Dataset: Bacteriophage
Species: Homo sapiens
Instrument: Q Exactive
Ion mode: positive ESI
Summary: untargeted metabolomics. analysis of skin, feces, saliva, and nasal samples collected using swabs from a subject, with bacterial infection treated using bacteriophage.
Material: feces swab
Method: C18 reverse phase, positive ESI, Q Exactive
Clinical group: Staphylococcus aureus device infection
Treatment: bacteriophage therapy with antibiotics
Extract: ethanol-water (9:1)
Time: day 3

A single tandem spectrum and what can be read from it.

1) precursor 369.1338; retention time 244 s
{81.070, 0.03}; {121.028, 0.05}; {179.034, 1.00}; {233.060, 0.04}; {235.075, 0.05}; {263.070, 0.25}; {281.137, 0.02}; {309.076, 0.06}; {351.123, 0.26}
Composition C21H21O6+; not identified further. (p = 0.96).
Assigned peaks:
  121.028: C7H5O2+
  179.034: C9H7O4+
  235.075: C16H11O2+
  263.070: C17H11O3+
  309.076: C18H13O5+ (C3H8O lost)
  351.123: C21H19O5+ (H2O lost)
